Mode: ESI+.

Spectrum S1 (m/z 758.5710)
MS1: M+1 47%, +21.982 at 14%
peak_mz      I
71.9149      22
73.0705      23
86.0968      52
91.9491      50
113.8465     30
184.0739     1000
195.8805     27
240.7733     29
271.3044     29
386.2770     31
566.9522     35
phosphatidylcholine; PC 34:2; C42H80NO8P; [M+H]+. Only the total of carbons and double bonds is known. RT 17.8 min. Energy setting: 27.5.
Annotated peaks: m/z 184.0739 C5H15NO4P+ | m/z 86.0968 C5H12N+

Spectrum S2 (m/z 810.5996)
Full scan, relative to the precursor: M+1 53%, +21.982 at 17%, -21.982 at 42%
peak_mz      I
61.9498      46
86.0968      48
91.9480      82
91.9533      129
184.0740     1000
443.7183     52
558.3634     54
Level 3: PC 38:4 | C46H84NO8P | [M+H]+. Sum composition; the individual chains are not resolved. RT 17.9 min. Energy setting: 27.5.
Annotated peaks: m/z 184.0740 C5H15NO4P+ | m/z 86.0968 C5H12N+

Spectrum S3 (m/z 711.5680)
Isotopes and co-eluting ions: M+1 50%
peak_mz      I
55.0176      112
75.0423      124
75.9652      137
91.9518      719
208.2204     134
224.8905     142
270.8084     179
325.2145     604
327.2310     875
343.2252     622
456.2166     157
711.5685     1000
Unassigned. RT 18.0 min. Energy setting: 27.5.

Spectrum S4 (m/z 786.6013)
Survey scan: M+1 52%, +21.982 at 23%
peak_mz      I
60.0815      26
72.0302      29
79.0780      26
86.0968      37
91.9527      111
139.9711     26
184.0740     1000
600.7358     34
Fragments are those of a phosphatidylcholine. Mass fits PC 36:2, C44H84NO8P, as [M+H]+. Only the total of carbons and double bonds is known. RT 18.1 min. Energy setting: 27.5.
Annotated peaks: m/z 184.0740 C5H15NO4P+

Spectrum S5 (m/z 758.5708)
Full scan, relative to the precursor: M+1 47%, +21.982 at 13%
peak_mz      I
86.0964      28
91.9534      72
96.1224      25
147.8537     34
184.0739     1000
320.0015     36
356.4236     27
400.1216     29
PC 34:2, C42H80NO8P, [M+H]+; phosphatidylcholine by its class-specific fragments. Only the total of carbons and double bonds is known. RT 18.1 min. Energy setting: 27.5.
Annotated peaks: m/z 184.0739 C5H15NO4P+

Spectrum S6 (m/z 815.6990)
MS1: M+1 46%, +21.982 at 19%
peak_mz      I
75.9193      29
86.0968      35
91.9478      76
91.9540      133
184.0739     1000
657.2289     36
Lipid: SM 42:1;O2 (C47H95N2O6P, [M+H]+). Only the total of carbons and double bonds is known. RT 18.3 min. Energy setting: 27.5.
Annotated peaks: m/z 184.0739 C5H15NO4P+

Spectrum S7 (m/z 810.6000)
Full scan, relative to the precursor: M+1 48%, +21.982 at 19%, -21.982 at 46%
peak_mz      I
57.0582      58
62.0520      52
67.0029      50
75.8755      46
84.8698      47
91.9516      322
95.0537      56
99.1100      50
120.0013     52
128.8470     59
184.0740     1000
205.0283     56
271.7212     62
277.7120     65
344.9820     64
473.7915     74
[M+H]+ of PC 38:4, C46H84NO8P (rule-based lipid annotation). RT 18.3 min. Energy setting: 27.5.
Annotated peaks: m/z 184.0740 C5H15NO4P+ | m/z 67.0029 H3O4+

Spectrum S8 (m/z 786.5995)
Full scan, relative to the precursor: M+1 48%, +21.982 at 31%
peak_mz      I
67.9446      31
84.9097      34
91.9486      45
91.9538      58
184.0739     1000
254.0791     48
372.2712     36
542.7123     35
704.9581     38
phosphatidylcholine; PC 36:2; C44H84NO8P; [M+H]+. Only the total of carbons and double bonds is known. RT 18.5 min. Energy setting: 27.5.
Annotated peaks: m/z 254.0791 C8H17NO6P+ | m/z 184.0739 C5H15NO4P+

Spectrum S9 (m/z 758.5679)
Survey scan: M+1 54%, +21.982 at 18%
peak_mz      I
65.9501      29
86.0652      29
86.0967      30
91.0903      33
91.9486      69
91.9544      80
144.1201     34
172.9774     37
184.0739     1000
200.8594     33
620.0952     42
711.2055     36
Lipid: PC 34:2 (C42H80NO8P, [M+H]+). Sum composition; the individual chains are not resolved. RT 18.5 min. Energy setting: 27.5.
Annotated peaks: m/z 184.0739 C5H15NO4P+

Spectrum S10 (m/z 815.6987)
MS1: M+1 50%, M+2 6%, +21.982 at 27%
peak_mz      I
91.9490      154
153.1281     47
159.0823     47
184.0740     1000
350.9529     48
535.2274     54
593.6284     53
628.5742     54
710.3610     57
SM 42:1;O2, C47H95N2O6P, [M+H]+; sphingomyelin by its class-specific fragments. Only the total of carbons and double bonds is known. RT 18.7 min. Energy setting: 27.5.
Annotated peaks: m/z 593.6284 C40H81O2+ | m/z 184.0740 C5H15NO4P+ | m/z 153.1281 C10H17O+

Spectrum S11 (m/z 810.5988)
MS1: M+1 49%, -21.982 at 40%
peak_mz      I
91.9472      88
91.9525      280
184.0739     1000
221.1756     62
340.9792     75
Fragments are those of a phosphatidylcholine. Mass fits PC 38:4, C46H84NO8P, as [M+H]+. RT 18.7 min. Energy setting: 27.5.
Annotated peaks: m/z 221.1756 C11H25O4+ | m/z 184.0739 C5H15NO4P+

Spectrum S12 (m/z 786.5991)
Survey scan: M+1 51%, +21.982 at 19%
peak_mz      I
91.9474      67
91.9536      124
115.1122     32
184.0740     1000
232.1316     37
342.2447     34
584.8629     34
phosphatidylcholine; PC 36:2; C44H84NO8P; [M+H]+. Sum composition; the individual chains are not resolved. RT 18.9 min. Energy setting: 27.5.
Annotated peaks: m/z 184.0740 C5H15NO4P+

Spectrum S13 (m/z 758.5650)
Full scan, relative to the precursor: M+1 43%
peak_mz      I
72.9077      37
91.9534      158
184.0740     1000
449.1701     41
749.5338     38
Fragments are those of a phosphatidylcholine. Mass fits PC 34:2, C42H80NO8P, as [M+H]+. Only the total of carbons and double bonds is known. RT 18.9 min. Energy setting: 27.5.
Annotated peaks: m/z 184.0740 C5H15NO4P+

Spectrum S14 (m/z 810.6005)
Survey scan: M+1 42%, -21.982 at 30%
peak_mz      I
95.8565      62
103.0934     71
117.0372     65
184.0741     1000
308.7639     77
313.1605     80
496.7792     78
Fragments are those of a phosphatidylcholine. Mass fits PC 38:4, C46H84NO8P, as [M+H]+. Only the total of carbons and double bonds is known. RT 19.1 min. Energy setting: 27.5.
Annotated peaks: m/z 313.1605 C23H21O+ | m/z 184.0741 C5H15NO4P+

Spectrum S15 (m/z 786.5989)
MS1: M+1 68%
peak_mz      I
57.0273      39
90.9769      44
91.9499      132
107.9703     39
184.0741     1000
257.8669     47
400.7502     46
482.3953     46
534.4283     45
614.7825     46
Lipid: PC 36:2 (C44H84NO8P, [M+H]+). RT 19.3 min. Energy setting: 27.5.
Annotated peaks: m/z 534.4283 C29H61NO5P+ | m/z 482.3953 C25H57NO5P+ | m/z 184.0741 C5H15NO4P+

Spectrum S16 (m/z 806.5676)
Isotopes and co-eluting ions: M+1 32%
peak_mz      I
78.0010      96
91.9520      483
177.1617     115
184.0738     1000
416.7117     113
phosphatidylcholine; PC 38:6; C46H80NO8P; [M+H]+. Sum composition; the individual chains are not resolved. RT 19.3 min. Energy setting: 27.5.
Annotated peaks: m/z 184.0738 C5H15NO4P+

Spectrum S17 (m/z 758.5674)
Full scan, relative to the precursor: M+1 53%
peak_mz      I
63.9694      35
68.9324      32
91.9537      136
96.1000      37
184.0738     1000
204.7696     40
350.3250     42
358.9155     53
Lipid: PC 34:2 (C42H80NO8P, [M+H]+). RT 19.3 min. Energy setting: 27.5.
Annotated peaks: m/z 184.0738 C5H15NO4P+

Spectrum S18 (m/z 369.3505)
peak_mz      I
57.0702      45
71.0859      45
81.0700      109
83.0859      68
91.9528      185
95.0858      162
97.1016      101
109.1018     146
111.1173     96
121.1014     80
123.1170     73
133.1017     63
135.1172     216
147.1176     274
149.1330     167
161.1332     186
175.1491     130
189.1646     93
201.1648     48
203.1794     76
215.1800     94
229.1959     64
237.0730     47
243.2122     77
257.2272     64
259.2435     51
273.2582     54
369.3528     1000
The ion is C27H45+. Class: Steroids and steroid derivatives. RT 19.3 min. Energy setting: 27.5.
Annotated peaks: m/z 369.3528 C27H45+ precursor | m/z 273.2582 C20H33+ loss of C7H12 | m/z 259.2435 C19H31+ | m/z 257.2272 C19H29+ | m/z 243.2122 C18H27+ | m/z 229.1959 C17H25+ | m/z 215.1800 C16H23+ | m/z 203.1794 C15H23+ | m/z 201.1648 C15H21+ | m/z 189.1646 C14H21+ | m/z 175.1491 C13H19+ | m/z 161.1332 C12H17+ | m/z 149.1330 C11H17+ | m/z 147.1176 C11H15+ | m/z 135.1172 C10H15+ | m/z 133.1017 C10H13+ | m/z 123.1170 C9H15+ | m/z 121.1014 C9H13+ | m/z 111.1173 C8H15+ | m/z 109.1018 C8H13+ | m/z 97.1016 C7H13+ | m/z 95.0858 C7H11+ | m/z 83.0859 C6H11+ | m/z 81.0700 C6H9+ | m/z 71.0859 C5H11+ | m/z 57.0702 C4H9+

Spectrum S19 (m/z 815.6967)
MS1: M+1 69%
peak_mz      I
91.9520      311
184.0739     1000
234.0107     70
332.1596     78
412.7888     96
SM 42:1;O2, C47H95N2O6P, [M+H]+; sphingomyelin by its class-specific fragments. Sum composition; the individual chains are not resolved. RT 19.5 min. Energy setting: 27.5.
Annotated peaks: m/z 184.0739 C5H15NO4P+

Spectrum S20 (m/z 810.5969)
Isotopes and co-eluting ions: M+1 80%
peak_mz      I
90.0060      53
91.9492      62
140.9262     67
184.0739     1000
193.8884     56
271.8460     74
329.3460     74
phosphatidylcholine; PC 38:4; C46H84NO8P; [M+H]+. RT 19.5 min. Energy setting: 27.5.
Annotated peaks: m/z 184.0739 C5H15NO4P+

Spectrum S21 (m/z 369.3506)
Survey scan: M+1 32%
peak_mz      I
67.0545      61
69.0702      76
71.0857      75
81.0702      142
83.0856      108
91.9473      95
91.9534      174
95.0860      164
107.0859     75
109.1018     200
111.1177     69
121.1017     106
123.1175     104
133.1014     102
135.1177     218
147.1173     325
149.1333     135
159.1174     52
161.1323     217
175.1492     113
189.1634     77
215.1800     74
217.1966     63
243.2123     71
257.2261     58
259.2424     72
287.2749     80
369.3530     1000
The ion is C27H45+. Class: Steroids and steroid derivatives. RT 19.7 min. Energy setting: 27.5.
Annotated peaks: m/z 369.3530 C27H45+ precursor | m/z 287.2749 C21H35+ loss of C6H10 | m/z 259.2424 C19H31+ | m/z 257.2261 C19H29+ | m/z 243.2123 C18H27+ | m/z 217.1966 C16H25+ | m/z 215.1800 C16H23+ | m/z 189.1634 C14H21+ | m/z 175.1492 C13H19+ | m/z 161.1323 C12H17+ | m/z 159.1174 C12H15+ | m/z 149.1333 C11H17+ | m/z 147.1173 C11H15+ | m/z 135.1177 C10H15+ | m/z 133.1014 C10H13+ | m/z 123.1175 C9H15+ | m/z 121.1017 C9H13+ | m/z 111.1177 C8H15+ | m/z 109.1018 C8H13+ | m/z 107.0859 C8H11+ | m/z 95.0860 C7H11+ | m/z 83.0856 C6H11+ | m/z 81.0702 C6H9+ | m/z 71.0857 C5H11+ | m/z 69.0702 C5H9+ | m/z 67.0545 C5H7+

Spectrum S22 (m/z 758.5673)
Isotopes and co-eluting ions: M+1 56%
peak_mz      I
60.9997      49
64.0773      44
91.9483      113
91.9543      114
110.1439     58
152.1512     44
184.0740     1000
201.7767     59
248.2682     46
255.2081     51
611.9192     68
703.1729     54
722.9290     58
Lipid: PC 34:2 (C42H80NO8P, [M+H]+). Sum composition; the individual chains are not resolved. RT 19.7 min. Energy setting: 27.5.
Annotated peaks: m/z 184.0740 C5H15NO4P+

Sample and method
Organism or sample type: Mus musculus
Acquired on: Thermo Q Exactive Orbitrap
Study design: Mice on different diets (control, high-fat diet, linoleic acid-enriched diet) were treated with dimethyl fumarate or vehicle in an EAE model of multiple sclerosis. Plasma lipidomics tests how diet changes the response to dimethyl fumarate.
Material: blood plasma
Medium: control diet
Treatment: dimethyl fumarate
Sample metadata: sample source: Plasma; diet: ctrl
Project: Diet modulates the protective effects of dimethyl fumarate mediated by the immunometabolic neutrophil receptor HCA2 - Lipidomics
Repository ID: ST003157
